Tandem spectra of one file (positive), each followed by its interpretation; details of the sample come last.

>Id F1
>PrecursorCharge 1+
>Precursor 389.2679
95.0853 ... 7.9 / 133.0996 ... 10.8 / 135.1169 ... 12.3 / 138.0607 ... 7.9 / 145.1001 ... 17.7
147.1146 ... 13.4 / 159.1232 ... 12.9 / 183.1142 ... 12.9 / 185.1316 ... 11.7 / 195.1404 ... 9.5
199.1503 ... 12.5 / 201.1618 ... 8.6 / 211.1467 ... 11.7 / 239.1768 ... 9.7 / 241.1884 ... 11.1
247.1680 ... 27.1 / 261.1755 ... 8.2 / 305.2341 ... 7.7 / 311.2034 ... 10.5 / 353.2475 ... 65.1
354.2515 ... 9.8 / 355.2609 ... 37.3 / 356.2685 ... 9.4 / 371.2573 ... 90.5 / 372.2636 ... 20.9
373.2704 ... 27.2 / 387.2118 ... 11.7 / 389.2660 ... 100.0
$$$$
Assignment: Composition C24H37O4+; not identified further. Possibly formed in the source. Eluted at 4.4 min.

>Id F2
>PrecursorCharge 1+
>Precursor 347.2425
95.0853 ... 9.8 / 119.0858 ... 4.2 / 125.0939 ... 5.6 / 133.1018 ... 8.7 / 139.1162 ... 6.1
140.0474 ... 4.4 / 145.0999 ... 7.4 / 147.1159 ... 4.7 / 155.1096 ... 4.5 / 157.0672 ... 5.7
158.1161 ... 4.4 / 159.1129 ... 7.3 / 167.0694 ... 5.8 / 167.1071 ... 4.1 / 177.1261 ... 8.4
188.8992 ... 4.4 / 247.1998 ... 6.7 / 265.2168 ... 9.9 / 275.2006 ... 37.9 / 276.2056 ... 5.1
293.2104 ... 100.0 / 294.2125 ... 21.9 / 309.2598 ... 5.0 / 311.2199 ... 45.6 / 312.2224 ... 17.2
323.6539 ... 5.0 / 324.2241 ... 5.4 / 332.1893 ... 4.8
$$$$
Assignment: Ion C18H35O6+, likely [M+H]+ of C18H34O6; structure open. Class: Fatty Acyls. Eluted at 4.3 min.
Ranked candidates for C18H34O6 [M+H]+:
  Phloionic acid, O=C(O)CCCCCCCC(O)C(O)CCCCCCCC(=O)O: 0.46
  13-(2,3-dihydroxycyclopentyl)-6,7-dihydroxytridecanoic acid, O=C(O)CCCCC(O)C(O)CCCCCCC1CCC(O)C1O: 0.03
  none of these: 0.51

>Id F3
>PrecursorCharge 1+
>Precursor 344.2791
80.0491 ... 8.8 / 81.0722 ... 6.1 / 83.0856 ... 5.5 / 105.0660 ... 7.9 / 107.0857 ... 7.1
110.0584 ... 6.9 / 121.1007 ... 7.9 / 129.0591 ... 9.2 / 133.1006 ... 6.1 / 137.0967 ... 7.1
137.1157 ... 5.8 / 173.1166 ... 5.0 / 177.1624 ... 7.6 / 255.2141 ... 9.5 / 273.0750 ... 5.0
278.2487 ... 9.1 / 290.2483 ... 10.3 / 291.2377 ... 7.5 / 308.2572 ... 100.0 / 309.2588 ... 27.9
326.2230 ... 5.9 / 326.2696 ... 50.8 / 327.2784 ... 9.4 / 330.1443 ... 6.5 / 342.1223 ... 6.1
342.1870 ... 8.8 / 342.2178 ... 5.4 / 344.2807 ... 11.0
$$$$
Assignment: Composition C19H38NO4+; not identified further. Eluted at 3.7 min.

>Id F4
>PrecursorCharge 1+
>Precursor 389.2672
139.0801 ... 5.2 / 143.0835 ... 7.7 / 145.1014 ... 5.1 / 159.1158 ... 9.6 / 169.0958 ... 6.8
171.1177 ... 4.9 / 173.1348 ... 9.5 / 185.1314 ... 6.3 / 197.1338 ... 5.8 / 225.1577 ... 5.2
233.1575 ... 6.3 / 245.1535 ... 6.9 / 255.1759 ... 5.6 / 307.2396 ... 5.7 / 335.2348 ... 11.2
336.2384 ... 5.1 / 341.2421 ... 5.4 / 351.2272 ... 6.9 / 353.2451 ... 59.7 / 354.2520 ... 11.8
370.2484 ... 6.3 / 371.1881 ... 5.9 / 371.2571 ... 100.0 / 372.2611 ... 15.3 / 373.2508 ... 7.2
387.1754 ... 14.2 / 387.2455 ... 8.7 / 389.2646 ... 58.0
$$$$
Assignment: Composition C24H37O4+; not identified further. Eluted at 3.9 min.
Ranked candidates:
  3beta-Hydroxy-11-oxo-5beta-chol-8-en-24-oic Acid, CC(CCC(=O)O)C1CCC2C3=C(C(=O)CC21C)C1(C)CCC(O)CC1CC3 as [M+H]+: 0.04
  3,12-Diketocholanic acid, CC(CCC(=O)O)C1CCC2C3CCC4CC(=O)CCC4(C)C3CC(=O)C12C as [M+H]+: 0.04
  3beta,7alpha,12alpha-Trihydroxychol-5-en-24-oic Acid, CC(CCC(=O)O)C1CCC2C3C(O)C=C4CC(O)CCC4(C)C3CC(O)C12C as [M+H-H2O]+: 0.03
  none of these: 0.89

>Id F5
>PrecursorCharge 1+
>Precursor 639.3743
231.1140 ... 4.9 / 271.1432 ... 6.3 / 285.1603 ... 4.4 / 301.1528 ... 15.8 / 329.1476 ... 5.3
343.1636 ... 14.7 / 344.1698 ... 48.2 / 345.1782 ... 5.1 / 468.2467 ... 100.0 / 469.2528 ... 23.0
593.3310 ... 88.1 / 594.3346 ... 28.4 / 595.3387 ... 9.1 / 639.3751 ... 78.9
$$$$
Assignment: Ion C35H51N4O7+, likely [M+H]+ of C35H50N4O7; structure open. Eluted at 3.9 min.

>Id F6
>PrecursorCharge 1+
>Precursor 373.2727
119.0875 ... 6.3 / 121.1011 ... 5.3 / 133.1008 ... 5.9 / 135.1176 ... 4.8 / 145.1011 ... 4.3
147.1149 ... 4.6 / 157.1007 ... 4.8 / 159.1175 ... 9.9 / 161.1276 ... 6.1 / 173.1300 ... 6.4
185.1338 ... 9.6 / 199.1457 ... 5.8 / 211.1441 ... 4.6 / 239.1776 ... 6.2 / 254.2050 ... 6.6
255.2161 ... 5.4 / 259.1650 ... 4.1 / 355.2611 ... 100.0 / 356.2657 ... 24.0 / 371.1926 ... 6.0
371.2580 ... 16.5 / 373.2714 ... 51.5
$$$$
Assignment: Composition C24H37O3+; not identified further. Class: Steroids and steroid derivatives. Eluted at 4.4 min.

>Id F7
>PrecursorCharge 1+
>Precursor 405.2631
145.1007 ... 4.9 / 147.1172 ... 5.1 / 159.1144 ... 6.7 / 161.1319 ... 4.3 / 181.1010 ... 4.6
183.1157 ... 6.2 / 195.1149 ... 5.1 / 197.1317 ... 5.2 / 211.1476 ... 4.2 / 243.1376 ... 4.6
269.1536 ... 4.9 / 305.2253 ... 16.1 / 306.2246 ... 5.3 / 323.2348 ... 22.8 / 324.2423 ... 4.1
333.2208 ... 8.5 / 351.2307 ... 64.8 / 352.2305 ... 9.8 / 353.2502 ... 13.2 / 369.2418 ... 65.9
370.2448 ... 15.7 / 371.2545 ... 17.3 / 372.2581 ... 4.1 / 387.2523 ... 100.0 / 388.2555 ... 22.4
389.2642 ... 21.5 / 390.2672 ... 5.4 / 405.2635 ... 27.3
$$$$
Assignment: Tentative: 3a-7,12-diketo-cholanic-acid (C24H36O5, [M+H]+), CC(CCC(=O)O)C1CCC2C3C(=O)CC4CC(O)CCC4(C)C3CC(=O)C12C, or a close isomer. Eluted at 4.4 min.

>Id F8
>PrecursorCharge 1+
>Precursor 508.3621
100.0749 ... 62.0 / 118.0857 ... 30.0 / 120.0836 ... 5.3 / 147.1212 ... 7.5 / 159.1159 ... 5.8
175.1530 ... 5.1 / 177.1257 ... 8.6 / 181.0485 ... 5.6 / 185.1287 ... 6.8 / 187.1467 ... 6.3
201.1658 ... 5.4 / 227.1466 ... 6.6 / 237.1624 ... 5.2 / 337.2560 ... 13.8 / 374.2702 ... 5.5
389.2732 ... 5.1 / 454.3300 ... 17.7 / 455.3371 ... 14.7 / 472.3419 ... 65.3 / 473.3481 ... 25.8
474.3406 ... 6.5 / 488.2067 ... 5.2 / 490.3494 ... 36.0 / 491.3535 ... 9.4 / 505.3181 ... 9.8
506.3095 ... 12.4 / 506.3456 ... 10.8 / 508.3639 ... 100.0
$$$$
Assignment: Ion C29H50NO6+, likely [M+H]+ of C29H49NO6; structure open. Eluted at 4.4 min.

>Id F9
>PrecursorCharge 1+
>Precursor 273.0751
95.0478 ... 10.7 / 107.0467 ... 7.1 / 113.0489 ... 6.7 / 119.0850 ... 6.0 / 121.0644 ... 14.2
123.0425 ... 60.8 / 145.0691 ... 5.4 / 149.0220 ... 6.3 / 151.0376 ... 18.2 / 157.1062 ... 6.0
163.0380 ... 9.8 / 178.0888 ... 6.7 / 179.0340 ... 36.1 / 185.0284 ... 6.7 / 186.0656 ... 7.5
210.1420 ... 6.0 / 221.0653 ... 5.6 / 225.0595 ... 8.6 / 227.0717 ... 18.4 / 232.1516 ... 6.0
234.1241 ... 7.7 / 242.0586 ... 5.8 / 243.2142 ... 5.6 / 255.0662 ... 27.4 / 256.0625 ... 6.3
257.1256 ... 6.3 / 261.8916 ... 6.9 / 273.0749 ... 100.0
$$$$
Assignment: Composition C15H13O5+; not identified further. Eluted at 3.7 min.

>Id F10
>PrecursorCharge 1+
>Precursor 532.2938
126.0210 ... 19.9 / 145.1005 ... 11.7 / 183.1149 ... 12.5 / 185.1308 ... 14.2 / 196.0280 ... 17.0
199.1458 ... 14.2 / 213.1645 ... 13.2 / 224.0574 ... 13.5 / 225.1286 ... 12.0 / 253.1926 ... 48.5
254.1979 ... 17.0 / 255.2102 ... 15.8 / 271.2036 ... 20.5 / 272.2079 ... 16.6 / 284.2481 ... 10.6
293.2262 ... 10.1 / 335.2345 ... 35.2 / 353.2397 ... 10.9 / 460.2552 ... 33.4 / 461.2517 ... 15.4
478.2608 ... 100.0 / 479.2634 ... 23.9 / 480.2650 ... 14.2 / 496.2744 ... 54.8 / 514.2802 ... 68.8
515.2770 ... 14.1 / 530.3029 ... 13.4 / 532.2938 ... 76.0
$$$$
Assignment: Ion C26H46NO8S+, likely [M+H]+ of C26H45NO8S; structure open. Class: Steroids and steroid derivatives. Eluted at 3.7 min.

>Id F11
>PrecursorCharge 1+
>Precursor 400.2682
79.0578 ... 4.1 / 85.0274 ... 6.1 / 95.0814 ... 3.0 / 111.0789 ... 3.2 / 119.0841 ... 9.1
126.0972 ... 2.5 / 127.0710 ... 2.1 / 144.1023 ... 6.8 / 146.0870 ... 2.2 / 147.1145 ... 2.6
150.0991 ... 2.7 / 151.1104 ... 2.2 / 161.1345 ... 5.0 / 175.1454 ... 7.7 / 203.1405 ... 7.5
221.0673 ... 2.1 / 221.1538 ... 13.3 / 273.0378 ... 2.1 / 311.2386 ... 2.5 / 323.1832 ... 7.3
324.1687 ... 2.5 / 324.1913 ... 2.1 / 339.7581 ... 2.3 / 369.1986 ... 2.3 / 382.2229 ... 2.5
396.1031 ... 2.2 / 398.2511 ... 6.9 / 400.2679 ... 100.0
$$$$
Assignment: [M+H]+ of CAR 14:2;O2, C21H37NO6 (rule-based lipid annotation). Only the carbons, unsaturation and extra oxygens of the chain are known. Eluted at 4.2 min.

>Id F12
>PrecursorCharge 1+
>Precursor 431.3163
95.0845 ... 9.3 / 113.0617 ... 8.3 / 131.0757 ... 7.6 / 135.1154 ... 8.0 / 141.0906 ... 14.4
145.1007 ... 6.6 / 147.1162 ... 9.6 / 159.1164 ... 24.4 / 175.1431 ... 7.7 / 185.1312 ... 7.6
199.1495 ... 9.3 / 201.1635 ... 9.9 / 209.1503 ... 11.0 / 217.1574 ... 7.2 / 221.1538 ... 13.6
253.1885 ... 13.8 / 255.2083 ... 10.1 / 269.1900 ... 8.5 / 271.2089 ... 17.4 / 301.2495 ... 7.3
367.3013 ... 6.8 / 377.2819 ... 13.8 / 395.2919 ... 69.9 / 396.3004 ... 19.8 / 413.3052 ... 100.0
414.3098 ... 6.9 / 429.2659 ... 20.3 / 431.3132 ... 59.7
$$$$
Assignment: Composition C27H43O4+; not identified further. Eluted at 4.2 min.

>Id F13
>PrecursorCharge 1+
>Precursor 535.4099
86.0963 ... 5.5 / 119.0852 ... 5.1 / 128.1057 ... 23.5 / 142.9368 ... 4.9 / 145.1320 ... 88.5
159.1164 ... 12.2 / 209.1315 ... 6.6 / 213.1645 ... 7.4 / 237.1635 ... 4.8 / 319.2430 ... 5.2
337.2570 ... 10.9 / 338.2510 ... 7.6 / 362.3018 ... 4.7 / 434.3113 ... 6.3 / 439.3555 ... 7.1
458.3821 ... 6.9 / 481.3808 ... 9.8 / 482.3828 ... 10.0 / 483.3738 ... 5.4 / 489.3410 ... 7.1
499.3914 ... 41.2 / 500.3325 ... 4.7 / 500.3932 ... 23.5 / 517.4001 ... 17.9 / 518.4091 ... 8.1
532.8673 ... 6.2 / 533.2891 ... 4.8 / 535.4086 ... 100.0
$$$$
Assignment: Ion C31H55N2O5+, likely [M+H]+ of C31H54N2O5; structure open. Eluted at 4.4 min.
Ranked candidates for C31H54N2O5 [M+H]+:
  CC(=O)NCCCCCNC(=O)CCC(C)C1CCC2C3C(O)C(O)C4CC(O)CCC4(C)C3CCC12C (in silico): 0.16
  none of these: 0.84

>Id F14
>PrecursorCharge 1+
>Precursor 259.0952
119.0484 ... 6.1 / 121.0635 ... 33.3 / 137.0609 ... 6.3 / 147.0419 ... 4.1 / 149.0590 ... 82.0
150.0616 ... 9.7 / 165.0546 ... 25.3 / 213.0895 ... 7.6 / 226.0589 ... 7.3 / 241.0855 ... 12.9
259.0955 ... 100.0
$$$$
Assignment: [M+H]+ of C15H14O4: O-Desmethylangolensin, CC(C(=O)c1ccc(O)cc1O)c1ccc(O)cc1. Eluted at 4.4 min.
Ranked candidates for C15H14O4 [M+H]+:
  O-Desmethylangolensin, CC(C(=O)c1ccc(O)cc1O)c1ccc(O)cc1: 0.94
  none of these: 0.06

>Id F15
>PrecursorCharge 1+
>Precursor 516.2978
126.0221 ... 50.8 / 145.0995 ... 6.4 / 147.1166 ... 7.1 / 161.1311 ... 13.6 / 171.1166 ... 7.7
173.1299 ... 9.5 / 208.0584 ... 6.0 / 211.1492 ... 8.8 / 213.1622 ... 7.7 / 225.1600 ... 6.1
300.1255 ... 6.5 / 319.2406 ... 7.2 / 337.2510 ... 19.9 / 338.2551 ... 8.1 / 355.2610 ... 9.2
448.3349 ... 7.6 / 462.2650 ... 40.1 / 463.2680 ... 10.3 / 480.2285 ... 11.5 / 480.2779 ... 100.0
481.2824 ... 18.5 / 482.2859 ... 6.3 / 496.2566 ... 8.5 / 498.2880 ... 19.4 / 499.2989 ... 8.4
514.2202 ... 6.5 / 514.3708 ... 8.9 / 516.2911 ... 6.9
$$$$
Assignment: taurohyocholic acid, CC(CCC(=O)NCCS(=O)(=O)O)C1CCC2C3C(O)C(O)C4CC(O)CCC4(C)C3CCC12C or a close isomer (C26H45NO7S, [M+H]+). Eluted at 3.7 min.
Ranked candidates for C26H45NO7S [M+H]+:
  taurohyocholic acid, CC(CCC(=O)NCCS(=O)(=O)O)C1CCC2C3C(O)C(O)C4CC(O)CCC4(C)C3CCC12C: 0.29
  CC(CCC(=O)NCCS(=O)(=O)O)C1CCC2C3CC(O)C4CC(O)CCC4(C)C3CC(O)C12C: 0.07
  CC(CCC(=O)NCCS(=O)(=O)O)C1CCC2C3(O)CCC4CC(O)CCC4(C)C3CC(O)C12C: 0.05
  none of these: 0.59

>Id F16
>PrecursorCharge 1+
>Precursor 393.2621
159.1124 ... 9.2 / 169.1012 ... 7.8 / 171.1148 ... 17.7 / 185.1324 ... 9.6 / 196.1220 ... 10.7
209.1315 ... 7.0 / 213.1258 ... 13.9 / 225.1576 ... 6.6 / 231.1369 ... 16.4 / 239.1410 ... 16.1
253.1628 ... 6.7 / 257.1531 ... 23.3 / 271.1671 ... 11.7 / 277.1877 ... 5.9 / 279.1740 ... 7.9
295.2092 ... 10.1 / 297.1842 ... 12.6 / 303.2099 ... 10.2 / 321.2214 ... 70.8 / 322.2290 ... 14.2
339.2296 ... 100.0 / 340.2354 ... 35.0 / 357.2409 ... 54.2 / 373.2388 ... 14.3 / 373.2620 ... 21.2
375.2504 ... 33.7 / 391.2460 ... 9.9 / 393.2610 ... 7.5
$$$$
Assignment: Composition C23H37O5+; not identified further. Eluted at 4.3 min.

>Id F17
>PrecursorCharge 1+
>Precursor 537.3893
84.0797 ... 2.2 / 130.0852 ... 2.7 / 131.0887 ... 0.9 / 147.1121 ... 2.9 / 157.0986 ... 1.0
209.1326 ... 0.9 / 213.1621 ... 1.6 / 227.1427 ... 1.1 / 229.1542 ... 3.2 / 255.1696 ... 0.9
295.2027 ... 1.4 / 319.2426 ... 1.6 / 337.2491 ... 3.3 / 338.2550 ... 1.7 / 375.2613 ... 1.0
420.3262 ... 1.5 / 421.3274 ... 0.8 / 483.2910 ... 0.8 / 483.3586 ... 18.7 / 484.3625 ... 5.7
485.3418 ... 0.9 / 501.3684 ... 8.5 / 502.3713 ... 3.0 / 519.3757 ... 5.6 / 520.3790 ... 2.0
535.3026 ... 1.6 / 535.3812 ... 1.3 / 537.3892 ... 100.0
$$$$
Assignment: [M+H]+ of Lys-CA (C30H52N2O6); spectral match. CC(CCC(=O)NC(CCCCN)C(=O)O)C1CCC2C3C(O)CC4CC(O)CCC4(C)C3CC(O)C12C. Eluted at 4.1 min.

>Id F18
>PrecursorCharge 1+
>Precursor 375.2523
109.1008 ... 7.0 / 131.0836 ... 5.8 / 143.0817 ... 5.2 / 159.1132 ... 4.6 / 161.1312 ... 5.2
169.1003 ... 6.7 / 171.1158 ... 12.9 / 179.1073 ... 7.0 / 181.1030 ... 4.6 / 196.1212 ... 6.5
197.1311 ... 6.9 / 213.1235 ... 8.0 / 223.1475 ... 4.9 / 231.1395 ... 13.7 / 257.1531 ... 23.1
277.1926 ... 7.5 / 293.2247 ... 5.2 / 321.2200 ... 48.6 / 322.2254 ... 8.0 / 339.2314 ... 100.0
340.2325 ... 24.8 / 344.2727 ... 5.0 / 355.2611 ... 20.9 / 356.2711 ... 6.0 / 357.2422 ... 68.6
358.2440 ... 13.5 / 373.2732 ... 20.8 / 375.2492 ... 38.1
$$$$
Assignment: Composition C23H35O4+; not identified further. Eluted at 4.2 min.
Ranked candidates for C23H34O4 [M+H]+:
  Digitoxigenin, CC12CCC(O)CC1CCC1C2CCC2(C)C(C3=CC(=O)OC3)CCC12O: 0.05
  CC12CCC(O)CC1CCC1C2CC(O)C2(C)C(C3=CC(=O)OC3)CCC12: 0.04
  CC12CCC(O)CC1CCC1(O)C2CCC2(C)C(C3=CC(=O)OC3)CCC21: 0.04
  CC(CC(=O)O)C1CCC2C3C(=O)CC4CC(=O)CCC4(C)C3CCC12C: 0.04
  Calcitroate, C=C1C(=CC=C2CCCC3(C)C2CCC3C(C)CC(=O)O)CC(O)CC1O: 0.04
  none of these: 0.79

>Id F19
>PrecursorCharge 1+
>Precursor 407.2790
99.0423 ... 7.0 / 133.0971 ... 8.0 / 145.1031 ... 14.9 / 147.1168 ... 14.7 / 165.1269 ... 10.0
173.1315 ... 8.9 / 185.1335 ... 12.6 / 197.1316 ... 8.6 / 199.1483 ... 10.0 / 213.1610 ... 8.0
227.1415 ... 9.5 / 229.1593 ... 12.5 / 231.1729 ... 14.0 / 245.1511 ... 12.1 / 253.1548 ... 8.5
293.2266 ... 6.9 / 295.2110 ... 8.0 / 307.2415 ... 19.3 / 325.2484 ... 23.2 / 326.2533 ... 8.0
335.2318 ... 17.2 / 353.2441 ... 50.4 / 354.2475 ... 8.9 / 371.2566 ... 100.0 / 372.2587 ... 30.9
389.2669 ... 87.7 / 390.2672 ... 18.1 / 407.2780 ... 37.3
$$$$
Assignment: [M+H]+ of C24H38O5. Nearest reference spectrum 3-alpha-7-beta-12-keto, CC(CCC(=O)O)C1CCC2C3C(O)CC4CC(O)CCC4(C)C3CC(=O)C12C; the fit is partial, so an isomer is as likely. Eluted at 4.4 min.

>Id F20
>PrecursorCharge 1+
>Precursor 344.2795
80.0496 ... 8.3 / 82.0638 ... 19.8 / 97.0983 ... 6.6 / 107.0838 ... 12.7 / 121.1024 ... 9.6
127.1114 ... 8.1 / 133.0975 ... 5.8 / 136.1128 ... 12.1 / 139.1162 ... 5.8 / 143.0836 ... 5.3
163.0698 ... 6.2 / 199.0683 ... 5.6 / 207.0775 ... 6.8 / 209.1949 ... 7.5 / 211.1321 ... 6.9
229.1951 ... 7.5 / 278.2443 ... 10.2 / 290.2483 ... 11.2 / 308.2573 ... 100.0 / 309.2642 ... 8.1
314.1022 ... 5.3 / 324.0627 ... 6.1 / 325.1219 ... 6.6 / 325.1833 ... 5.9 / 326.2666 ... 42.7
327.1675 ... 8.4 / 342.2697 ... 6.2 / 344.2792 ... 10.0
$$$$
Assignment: Composition C19H38NO4+; not identified further. Eluted at 3.7 min.

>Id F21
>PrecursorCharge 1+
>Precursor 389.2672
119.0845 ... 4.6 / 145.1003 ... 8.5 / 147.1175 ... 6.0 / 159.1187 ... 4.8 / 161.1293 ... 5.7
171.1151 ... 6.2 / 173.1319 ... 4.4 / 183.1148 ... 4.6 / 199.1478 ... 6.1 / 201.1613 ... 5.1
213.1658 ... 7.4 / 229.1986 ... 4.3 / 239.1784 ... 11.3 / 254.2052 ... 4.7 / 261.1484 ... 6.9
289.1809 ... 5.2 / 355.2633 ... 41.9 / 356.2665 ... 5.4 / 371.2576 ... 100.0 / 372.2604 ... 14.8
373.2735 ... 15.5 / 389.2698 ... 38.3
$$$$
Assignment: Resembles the [M+H-2H2O]+ spectrum of cholic acid (CC(CCC(=O)O)C1CCC2C3C(O)CC4CC(O)CCC4(C)C3CC(O)C12C, m/z 373.2737); the precursor differs by +O. That gives C24H37O4+. Treat the relationship as a lead only. May be an in-source fragment of F19. Eluted at 4.3 min.

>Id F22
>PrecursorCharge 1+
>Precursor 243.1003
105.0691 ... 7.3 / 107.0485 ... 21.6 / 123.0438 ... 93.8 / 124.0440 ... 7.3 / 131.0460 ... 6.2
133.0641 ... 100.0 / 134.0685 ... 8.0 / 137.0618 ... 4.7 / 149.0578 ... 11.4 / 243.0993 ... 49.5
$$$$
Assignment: Equol, C15H14O3, [M+H]+, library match (level 2). SMILES Oc1ccc(C2COc3cc(O)ccc3C2)cc1. Eluted at 4.0 min.

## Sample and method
Sample origin: Mus musculus
Acquired on: maXis
Treatment: Streptococcus with saline
Material: feces
Project: CalTech murine model autism study
Keywords: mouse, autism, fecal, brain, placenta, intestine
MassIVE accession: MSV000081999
